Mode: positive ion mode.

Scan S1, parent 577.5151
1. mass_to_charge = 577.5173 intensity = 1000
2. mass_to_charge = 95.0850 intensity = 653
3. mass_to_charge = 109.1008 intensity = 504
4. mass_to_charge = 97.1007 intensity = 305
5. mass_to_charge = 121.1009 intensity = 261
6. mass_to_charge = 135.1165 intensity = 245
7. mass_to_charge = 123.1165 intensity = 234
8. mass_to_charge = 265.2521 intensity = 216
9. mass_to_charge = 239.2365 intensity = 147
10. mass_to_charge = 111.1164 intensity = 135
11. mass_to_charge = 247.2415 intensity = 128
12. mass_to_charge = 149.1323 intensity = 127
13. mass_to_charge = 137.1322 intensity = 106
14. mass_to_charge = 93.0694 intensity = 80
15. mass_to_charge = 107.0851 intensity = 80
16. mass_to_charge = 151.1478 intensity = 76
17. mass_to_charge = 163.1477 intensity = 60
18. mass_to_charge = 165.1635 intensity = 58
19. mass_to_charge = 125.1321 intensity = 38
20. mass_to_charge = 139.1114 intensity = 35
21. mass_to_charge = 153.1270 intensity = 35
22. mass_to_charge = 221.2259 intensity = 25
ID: Ion formula C37H69O4+; adduct and structure open. (p = 1.00). It comes off at 4425 s.
Fragment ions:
577.5173 C37H69O4+ (precursor)
265.2521 C18H33O+
247.2415 C18H31+
239.2365 C16H31O+
165.1635 C12H21+
163.1477 C12H19+
153.1270 C10H17O+
151.1478 C11H19+
149.1323 C11H17+
139.1114 C9H15O+
137.1322 C10H17+
135.1165 C10H15+
125.1321 C9H17+
123.1165 C9H15+
121.1009 C9H13+
111.1164 C8H15+
109.1008 C8H13+
107.0851 C8H11+
97.1007 C7H13+
95.0850 C7H11+
93.0694 C7H9+

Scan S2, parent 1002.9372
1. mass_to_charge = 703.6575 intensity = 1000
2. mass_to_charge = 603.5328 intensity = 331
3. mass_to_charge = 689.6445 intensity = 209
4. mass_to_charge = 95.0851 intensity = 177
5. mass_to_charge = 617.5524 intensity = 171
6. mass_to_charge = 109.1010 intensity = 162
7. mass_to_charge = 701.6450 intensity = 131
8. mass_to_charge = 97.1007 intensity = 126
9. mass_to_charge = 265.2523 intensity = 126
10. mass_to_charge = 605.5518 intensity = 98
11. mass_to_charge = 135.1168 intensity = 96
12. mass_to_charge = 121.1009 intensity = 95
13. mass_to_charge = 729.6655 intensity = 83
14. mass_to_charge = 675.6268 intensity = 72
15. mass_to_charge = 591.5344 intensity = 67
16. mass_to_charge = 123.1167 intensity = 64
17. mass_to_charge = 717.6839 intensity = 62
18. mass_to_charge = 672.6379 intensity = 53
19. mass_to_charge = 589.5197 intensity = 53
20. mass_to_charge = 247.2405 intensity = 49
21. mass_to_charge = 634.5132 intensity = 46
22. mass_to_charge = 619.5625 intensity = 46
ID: [M+NH4]+ of TG 61:2, C64H120O6 (rule-based lipid annotation). Sum composition; the individual chains are not resolved. It comes off at 4441 s.
Fragment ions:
703.6575 C46H87O4+
701.6450 C46H85O4+
689.6445 C45H85O4+
675.6268 C44H83O4+
619.5625 C40H75O4+
603.5328 C39H71O4+
591.5344 C38H71O4+
589.5197 C38H69O4+
265.2523 C18H33O+
135.1168 C10H15+
123.1167 C9H15+
121.1009 C9H13+
109.1010 C8H13+
97.1007 C7H13+
95.0851 C7H11+

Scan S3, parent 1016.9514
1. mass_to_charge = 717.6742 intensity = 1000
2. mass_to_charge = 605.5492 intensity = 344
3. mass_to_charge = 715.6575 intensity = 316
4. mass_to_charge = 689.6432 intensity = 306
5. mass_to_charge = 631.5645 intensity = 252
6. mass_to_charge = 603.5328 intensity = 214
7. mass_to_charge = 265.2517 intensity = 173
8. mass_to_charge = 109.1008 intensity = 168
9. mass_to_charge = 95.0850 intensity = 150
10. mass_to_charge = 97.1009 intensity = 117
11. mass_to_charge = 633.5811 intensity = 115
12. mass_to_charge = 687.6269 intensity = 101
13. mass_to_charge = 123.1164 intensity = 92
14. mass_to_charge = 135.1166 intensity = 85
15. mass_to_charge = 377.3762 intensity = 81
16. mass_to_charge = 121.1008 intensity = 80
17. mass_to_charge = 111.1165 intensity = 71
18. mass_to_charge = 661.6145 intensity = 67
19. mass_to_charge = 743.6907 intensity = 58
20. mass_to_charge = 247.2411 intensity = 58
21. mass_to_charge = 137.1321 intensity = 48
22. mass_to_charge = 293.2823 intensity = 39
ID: Lipid: TG 62:2 (C65H122O6, [M+NH4]+). It comes off at 4453 s.
Fragment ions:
743.6907 C49H91O4+
717.6742 C47H89O4+
715.6575 C47H87O4+
689.6432 C45H85O4+
687.6269 C45H83O4+
633.5811 C41H77O4+
631.5645 C41H75O4+
605.5492 C39H73O4+
603.5328 C39H71O4+
377.3762 C26H49O+
265.2517 C18H33O+
247.2411 C18H31+
137.1321 C10H17+
135.1166 C10H15+
123.1164 C9H15+
121.1008 C9H13+
111.1165 C8H15+
109.1008 C8H13+
97.1009 C7H13+
95.0850 C7H11+

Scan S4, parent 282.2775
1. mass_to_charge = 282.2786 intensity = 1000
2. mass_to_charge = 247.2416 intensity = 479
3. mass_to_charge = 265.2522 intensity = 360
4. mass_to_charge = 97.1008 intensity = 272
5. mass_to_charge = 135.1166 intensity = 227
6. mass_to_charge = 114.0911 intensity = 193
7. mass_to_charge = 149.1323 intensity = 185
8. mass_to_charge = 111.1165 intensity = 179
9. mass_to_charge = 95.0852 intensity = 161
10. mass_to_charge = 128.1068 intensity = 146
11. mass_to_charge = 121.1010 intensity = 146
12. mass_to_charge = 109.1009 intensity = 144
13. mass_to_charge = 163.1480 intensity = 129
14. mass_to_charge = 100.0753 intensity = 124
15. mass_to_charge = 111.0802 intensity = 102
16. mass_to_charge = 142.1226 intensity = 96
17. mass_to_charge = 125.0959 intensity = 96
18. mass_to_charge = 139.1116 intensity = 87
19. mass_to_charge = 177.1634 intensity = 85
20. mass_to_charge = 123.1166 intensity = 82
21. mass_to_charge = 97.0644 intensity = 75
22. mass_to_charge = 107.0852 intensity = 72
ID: C18H35NO, seen as [M+H]+: FA 18:1 amide. It comes off at 4461 s.
Fragment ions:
282.2786 C18H36NO+ (precursor)
265.2522 C18H33O+ (NH3 lost)
247.2416 C18H31+ (H2O + NH3 lost)
149.1323 C11H17+ (C7H19NO lost)
142.1226 C8H16NO+ (C10H20 lost)
139.1116 C9H15O+ (C9H21N lost)
135.1166 C10H15+ (C8H21NO lost)
128.1068 C7H14NO+ (C11H22 lost)
125.0959 C8H13O+ (C10H23N lost)
123.1166 C9H15+ (C9H21NO lost)
121.1010 C9H13+ (C9H23NO lost)
114.0911 C6H12NO+ (C12H24 lost)
111.1165 C8H15+ (C10H21NO lost)
111.0802 C7H11O+ (C11H25N lost)
109.1009 C8H13+ (C10H23NO lost)
107.0852 C8H11+ (C10H25NO lost)
100.0753 C5H10NO+ (C13H26 lost)
97.1008 C7H13+ (C11H23NO lost)
97.0644 C6H9O+ (C12H27N lost)
95.0852 C7H11+ (C11H25NO lost)

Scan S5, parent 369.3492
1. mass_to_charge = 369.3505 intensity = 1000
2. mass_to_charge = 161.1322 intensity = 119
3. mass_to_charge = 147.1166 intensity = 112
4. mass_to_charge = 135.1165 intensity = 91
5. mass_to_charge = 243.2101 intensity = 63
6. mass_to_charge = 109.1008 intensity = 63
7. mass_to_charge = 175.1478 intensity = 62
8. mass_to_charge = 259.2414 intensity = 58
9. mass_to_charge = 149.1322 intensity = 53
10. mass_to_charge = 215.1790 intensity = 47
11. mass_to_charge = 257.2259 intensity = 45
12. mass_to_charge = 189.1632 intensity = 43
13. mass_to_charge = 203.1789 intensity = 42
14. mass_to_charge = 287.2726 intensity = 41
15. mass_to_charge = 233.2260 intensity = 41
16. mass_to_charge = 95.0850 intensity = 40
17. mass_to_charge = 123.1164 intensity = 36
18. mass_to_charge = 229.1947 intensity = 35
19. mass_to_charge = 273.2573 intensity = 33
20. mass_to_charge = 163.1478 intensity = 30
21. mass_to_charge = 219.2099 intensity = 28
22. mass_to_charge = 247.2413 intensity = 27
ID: Ion formula C27H45+; adduct and structure open. (p = 1.00). It comes off at 4471 s.
Fragment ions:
369.3505 C27H45+ (precursor)
287.2726 C21H35+ (C6H10 lost)
273.2573 C20H33+ (C7H12 lost)
259.2414 C19H31+ (C8H14 lost)
257.2259 C19H29+ (C8H16 lost)
247.2413 C18H31+ (C9H14 lost)
243.2101 C18H27+ (C9H18 lost)
233.2260 C17H29+ (C10H16 lost)
229.1947 C17H25+ (C10H20 lost)
219.2099 C16H27+ (C11H18 lost)
215.1790 C16H23+ (C11H22 lost)
203.1789 C15H23+ (C12H22 lost)
189.1632 C14H21+ (C13H24 lost)
175.1478 C13H19+ (C14H26 lost)
163.1478 C12H19+
161.1322 C12H17+
149.1322 C11H17+
147.1166 C11H15+
135.1165 C10H15+
123.1164 C9H15+
109.1008 C8H13+
95.0850 C7H11+

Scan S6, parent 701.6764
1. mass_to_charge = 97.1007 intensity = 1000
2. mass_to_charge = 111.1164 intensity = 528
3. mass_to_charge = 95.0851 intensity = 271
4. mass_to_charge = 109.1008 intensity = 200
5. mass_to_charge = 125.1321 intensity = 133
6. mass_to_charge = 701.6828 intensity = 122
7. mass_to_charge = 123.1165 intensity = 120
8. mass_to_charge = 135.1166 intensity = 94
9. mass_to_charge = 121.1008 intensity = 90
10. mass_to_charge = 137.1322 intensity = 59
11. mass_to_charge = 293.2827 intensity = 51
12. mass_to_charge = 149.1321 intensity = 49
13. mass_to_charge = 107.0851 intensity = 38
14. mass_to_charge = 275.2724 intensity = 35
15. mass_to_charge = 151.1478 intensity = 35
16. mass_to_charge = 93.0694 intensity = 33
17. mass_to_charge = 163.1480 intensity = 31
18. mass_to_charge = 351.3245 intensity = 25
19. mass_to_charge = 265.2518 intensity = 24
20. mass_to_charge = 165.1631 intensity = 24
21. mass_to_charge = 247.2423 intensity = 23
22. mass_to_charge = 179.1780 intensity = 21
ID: Ion C47H89O3+; neutral C47H88O3, RDBE 4; structure open. It comes off at 4479 s.
Fragment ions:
701.6828 C47H89O3+ (precursor)
293.2827 C20H37O+
149.1321 C11H17+
137.1322 C10H17+
135.1166 C10H15+
125.1321 C9H17+
123.1165 C9H15+
121.1008 C9H13+
111.1164 C8H15+
109.1008 C8H13+
97.1007 C7H13+
95.0851 C7H11+

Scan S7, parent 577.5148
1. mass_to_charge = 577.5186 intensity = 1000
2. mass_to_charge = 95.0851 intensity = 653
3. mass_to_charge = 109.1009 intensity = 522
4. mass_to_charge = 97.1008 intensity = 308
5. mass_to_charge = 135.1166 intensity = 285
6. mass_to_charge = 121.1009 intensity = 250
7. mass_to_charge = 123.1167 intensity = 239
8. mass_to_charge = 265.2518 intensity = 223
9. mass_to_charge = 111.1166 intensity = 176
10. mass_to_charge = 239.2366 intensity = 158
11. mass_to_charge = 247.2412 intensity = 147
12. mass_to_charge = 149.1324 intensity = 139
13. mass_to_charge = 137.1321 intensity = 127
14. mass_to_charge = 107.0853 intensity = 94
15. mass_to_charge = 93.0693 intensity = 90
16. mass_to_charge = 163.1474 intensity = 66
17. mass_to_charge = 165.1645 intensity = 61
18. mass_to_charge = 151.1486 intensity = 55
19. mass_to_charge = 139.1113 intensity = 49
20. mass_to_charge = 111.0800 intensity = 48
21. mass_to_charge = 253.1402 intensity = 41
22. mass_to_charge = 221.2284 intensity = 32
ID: Ion formula C37H69O4+; adduct and structure open. (p = 1.00). It comes off at 4495 s.
Fragment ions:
577.5186 C37H69O4+ (precursor)
265.2518 C18H33O+
247.2412 C18H31+
239.2366 C16H31O+
163.1474 C12H19+
151.1486 C11H19+
149.1324 C11H17+
139.1113 C9H15O+
137.1321 C10H17+
135.1166 C10H15+
123.1167 C9H15+
121.1009 C9H13+
111.1166 C8H15+
111.0800 C7H11O+
109.1009 C8H13+
107.0853 C8H11+
97.1008 C7H13+
95.0851 C7H11+
93.0693 C7H9+

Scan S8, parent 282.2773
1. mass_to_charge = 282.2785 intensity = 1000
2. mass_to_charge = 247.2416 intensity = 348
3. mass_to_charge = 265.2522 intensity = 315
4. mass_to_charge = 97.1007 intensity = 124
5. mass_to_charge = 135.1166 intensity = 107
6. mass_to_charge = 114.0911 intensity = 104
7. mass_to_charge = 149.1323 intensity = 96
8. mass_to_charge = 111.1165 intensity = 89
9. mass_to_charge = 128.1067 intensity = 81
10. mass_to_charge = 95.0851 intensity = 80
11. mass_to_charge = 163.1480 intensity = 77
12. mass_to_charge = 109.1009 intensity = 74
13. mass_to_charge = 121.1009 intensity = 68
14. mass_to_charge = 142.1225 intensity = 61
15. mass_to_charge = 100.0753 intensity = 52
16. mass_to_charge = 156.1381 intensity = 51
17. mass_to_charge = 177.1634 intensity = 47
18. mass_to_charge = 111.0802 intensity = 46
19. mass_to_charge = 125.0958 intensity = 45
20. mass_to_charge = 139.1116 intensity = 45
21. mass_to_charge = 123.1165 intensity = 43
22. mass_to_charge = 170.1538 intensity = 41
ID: C18H35NO, seen as [M+H]+: FA 18:1 amide. It comes off at 4527 s.
Fragment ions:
282.2785 C18H36NO+ (precursor)
265.2522 C18H33O+ (NH3 lost)
247.2416 C18H31+ (H2O + NH3 lost)
170.1538 C10H20NO+ (C8H16 lost)
156.1381 C9H18NO+ (C9H18 lost)
149.1323 C11H17+ (C7H19NO lost)
142.1225 C8H16NO+ (C10H20 lost)
139.1116 C9H15O+ (C9H21N lost)
135.1166 C10H15+ (C8H21NO lost)
128.1067 C7H14NO+ (C11H22 lost)
125.0958 C8H13O+ (C10H23N lost)
123.1165 C9H15+ (C9H21NO lost)
121.1009 C9H13+ (C9H23NO lost)
114.0911 C6H12NO+ (C12H24 lost)
111.1165 C8H15+ (C10H21NO lost)
111.0802 C7H11O+ (C11H25N lost)
109.1009 C8H13+ (C10H23NO lost)
100.0753 C5H10NO+ (C13H26 lost)
97.1007 C7H13+ (C11H23NO lost)
95.0851 C7H11+ (C11H25NO lost)

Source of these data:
Organism: Homo sapiens
Instrument: LTQ Orbitrap Velos
Preparation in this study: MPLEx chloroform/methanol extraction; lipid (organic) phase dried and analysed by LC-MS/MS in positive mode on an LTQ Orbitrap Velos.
Sample metadata: time: 7 hours; material: Calu-3 2B4 cells; method: lipidomics, positive mode; treatment: MERS-CoV expressing RFP infection
Dataset: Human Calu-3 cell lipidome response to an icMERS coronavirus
